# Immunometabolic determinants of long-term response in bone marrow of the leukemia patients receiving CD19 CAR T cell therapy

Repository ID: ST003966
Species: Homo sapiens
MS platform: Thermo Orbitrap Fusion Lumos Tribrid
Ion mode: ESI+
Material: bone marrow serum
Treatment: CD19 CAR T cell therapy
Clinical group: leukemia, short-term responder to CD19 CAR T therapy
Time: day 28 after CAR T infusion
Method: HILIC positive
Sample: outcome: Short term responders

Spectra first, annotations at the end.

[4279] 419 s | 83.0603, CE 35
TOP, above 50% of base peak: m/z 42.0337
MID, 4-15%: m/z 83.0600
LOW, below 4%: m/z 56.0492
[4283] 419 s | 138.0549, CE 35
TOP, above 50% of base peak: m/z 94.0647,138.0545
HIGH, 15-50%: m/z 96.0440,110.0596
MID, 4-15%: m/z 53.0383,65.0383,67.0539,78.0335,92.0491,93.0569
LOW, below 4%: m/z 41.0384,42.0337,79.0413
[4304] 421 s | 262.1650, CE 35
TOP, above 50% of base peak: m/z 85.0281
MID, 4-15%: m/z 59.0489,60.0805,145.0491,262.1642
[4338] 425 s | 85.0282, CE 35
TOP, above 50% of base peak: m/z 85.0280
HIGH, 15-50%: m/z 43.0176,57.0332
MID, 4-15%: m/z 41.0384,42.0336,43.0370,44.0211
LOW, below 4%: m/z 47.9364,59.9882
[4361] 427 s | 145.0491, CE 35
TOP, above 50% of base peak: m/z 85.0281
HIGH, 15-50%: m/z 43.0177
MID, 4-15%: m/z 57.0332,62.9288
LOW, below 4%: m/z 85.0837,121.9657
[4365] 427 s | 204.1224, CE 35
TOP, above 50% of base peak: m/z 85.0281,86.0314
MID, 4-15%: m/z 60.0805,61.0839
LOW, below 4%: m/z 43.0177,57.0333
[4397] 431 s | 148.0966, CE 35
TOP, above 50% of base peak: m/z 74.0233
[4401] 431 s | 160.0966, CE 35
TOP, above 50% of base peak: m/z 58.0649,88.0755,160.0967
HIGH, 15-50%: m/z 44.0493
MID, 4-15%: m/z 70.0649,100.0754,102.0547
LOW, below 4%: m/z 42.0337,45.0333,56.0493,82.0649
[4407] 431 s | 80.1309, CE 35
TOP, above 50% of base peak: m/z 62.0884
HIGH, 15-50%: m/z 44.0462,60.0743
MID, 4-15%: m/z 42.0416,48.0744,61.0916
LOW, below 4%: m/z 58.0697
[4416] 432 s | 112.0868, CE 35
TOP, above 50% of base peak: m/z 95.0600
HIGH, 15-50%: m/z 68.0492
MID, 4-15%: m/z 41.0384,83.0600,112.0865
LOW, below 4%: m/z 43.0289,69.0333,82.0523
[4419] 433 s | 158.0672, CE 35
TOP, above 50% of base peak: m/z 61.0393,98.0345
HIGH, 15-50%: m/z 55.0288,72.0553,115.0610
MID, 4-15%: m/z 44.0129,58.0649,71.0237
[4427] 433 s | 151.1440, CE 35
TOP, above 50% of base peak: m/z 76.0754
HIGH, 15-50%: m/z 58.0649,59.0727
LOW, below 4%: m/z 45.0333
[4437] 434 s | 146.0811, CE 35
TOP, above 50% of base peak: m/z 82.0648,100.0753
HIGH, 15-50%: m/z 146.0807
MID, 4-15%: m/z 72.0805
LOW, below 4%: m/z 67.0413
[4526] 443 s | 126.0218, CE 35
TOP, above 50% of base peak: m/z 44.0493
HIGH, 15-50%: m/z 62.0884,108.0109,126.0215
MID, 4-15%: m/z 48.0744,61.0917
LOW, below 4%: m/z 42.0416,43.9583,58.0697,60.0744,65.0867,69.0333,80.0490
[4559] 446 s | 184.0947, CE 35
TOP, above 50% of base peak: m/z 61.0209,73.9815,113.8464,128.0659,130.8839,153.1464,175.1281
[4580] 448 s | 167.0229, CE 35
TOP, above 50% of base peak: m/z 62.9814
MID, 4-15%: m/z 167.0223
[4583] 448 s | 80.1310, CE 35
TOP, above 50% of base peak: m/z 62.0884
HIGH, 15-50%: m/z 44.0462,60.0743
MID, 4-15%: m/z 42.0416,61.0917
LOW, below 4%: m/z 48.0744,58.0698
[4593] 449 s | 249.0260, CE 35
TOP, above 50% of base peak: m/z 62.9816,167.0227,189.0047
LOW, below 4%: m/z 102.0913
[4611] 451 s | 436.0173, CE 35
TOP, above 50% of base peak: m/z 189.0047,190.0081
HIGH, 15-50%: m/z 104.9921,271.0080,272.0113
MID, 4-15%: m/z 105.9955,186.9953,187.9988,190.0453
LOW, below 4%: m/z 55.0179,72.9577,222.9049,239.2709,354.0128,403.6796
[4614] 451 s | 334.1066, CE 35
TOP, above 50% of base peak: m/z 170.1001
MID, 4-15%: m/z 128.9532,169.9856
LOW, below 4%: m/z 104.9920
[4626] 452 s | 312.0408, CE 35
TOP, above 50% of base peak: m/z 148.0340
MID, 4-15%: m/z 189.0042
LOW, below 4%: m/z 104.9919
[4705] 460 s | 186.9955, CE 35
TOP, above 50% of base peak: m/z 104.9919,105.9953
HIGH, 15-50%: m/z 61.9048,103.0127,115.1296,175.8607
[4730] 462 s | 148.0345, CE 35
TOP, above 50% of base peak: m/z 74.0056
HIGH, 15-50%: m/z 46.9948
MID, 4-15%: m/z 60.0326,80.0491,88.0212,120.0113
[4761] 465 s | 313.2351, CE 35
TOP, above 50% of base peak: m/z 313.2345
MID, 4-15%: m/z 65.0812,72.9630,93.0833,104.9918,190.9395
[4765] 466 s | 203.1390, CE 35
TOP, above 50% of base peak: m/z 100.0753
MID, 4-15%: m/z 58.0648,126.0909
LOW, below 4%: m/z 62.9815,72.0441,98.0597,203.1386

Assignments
4279 (83.0603): Ion formula C4H7N2+; adduct and structure open.
Fragment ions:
  83.0600 = C4H7N2+ (precursor)
  42.0337 = C2H4N+ (C2H3N lost)
4283 (138.0549): Ion formula C7H8NO2+; adduct and structure open. Likely class: Pyridines and derivatives.
Fragment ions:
  138.0545 = C7H8NO2+ (precursor)
  110.0596 = C6H8NO+ (CO lost)
  96.0440 = C5H6NO+ (C2H2O lost)
  94.0647 = C6H8N+ (CO2 lost)
  93.0569 = C6H7N+•
  92.0491 = C6H6N+ (CH2O2 lost)
  78.0335 = C5H4N+ (C2H4O2 lost)
  67.0539 = C5H7+ (C2HNO2 lost)
  65.0383 = C5H5+ (C2H3NO2 lost)
  53.0383 = C4H5+ (C3H3NO2 lost)
  42.0337 = C2H4N+ (C5H4O2 lost)
4304 (262.1650): acylcarnitine; CAR 5:0;O; C12H23NO5; [M+H]+. Only the carbons, unsaturation and extra oxygens of the chain are known.
Fragment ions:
  262.1642 = C12H24NO5+ (precursor)
  145.0491 = C6H9O4+
  85.0281 = C4H5O2+
  60.0805 = C3H10N+
  59.0489 = C3H7O+
4338 (85.0282): Ion formula C4H5O2+; adduct and structure open. Possibly formed in the source.
Fragment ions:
  85.0280 = C4H5O2+ (precursor)
  57.0332 = C3H5O+ (CO lost)
  43.0176 = C2H3O+ (C2H2O lost)
  41.0384 = C3H5+ (CO2 lost)
4361 (145.0491): Ion formula C6H9O4+; adduct and structure open.
Fragment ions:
  85.0281 = C4H5O2+ (C2H4O2 lost)
  57.0332 = C3H5O+ (C3H4O3 lost)
  43.0177 = C2H3O+
4365 (204.1224): Ion formula C9H18NO4+; adduct and structure open. Likely class: Fatty Acyls.
Fragment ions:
  85.0281 = C4H5O2+
  60.0805 = C3H10N+
Chance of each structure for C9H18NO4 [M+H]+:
  Acetylcarnitine, CC(=O)OC(CC(=O)O)C[N+](C)(C)C, p=30%
  something else, p=70%
4397 (148.0966): Ion formula C6H14NO3+; adduct and structure open. Likely class: Carboxylic acids and derivatives.
Fragment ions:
  74.0233 = C2H4NO2+ (C4H10O lost)
4401 (160.0966): [M+H]+ of C7H13NO3. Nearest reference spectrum Betonicine, C[N+]1(C)CC(O)CC1C(=O)[O-]; the fit is partial, so an isomer is as likely.
Fragment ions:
  160.0967 = C7H14NO3+ (precursor)
  88.0755 = C4H10NO+ (C3H4O2 lost)
  58.0649 = C3H8N+
  56.0493 = C3H6N+
  45.0333 = C2H5O+
4407 (80.1309): Unknown.
4416 (112.0868): Neutral formula C5H9N3 ([M+H]+); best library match Histamine, SMILES NCCc1c[nH]cn1.
Fragment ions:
  112.0865 = C5H10N3+ (precursor)
  95.0600 = C5H7N2+ (NH3 lost)
  83.0600 = C4H7N2+ (CH3N lost)
  68.0492 = C4H6N+ (CH4N2 lost)
  41.0384 = C3H5+ (C2H5N3 lost)
4419 (158.0672): Likely formula C4H7N5O2 ([M+H]+, ion C4H8N5O2+).
Fragment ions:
  98.0345 = C3H4N3O+ (CH4N2O lost)
  71.0237 = C2H3N2O+ (C2H5N3O lost)
  55.0288 = C2H3N2+
  44.0129 = CH2NO+
Chance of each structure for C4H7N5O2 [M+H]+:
  NC(=O)NC1N=CNC(=O)N1 (in silico), p=10%
  NC(=O)NC1NC(=O)N=C1N (in silico), p=4%
  O=C1NNC2NC(=O)NC2N1 (in silico), p=3%
  something else, p=83%
4427 (151.1440): Ion formula C6H19N2O2+; adduct and structure open. Likely class: Organonitrogen compounds.
Fragment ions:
  76.0754 = C3H10NO+ (C3H9NO lost)
  58.0649 = C3H8N+ (C3H11NO2 lost)
4437 (146.0811): Ion formula C6H12NO3+; adduct and structure open. Likely class: Carboxylic acids and derivatives.
Fragment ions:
  146.0807 = C6H12NO3+ (precursor)
  100.0753 = C5H10NO+ (CH2O2 lost)
  82.0648 = C5H8N+ (CH2O2 + H2O lost)
  72.0805 = C4H10N+ (C2H2O3 lost)
4526 (126.0218): C2H7NO3S, seen as [M+H]+; assigned to Taurine, NCCS(=O)(=O)O. Likely class: Organic sulfonic acids and derivatives.
Fragment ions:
  126.0215 = C2H8NO3S+ (precursor)
  108.0109 = C2H6NO2S+ (H2O lost)
  44.0493 = C2H6N+ (H2O3S lost)
Chance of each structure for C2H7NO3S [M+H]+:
  Taurine, NCCS(=O)(=O)O, p=97%
  something else, p=3%
4559 (184.0947): Unassigned.
4580 (167.0229): Unassigned.
4583 (80.1310): Unassigned.
4593 (249.0260): Unknown.
4611 (436.0173): Unassigned.
4614 (334.1066): No confident match or formula.
4626 (312.0408): Unassigned.
4705 (186.9955): No annotation.
4730 (148.0345): Not annotated.
4761 (313.2351): Not annotated.
4765 (203.1390): Ion formula C9H19N2O3+; adduct and structure open. Likely class: Carboxylic acids and derivatives.
Fragment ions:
  203.1386 = C9H19N2O3+ (precursor)
  126.0909 = C7H12NO+ (C2H7NO2 lost)
  100.0753 = C5H10NO+
  58.0648 = C3H8N+
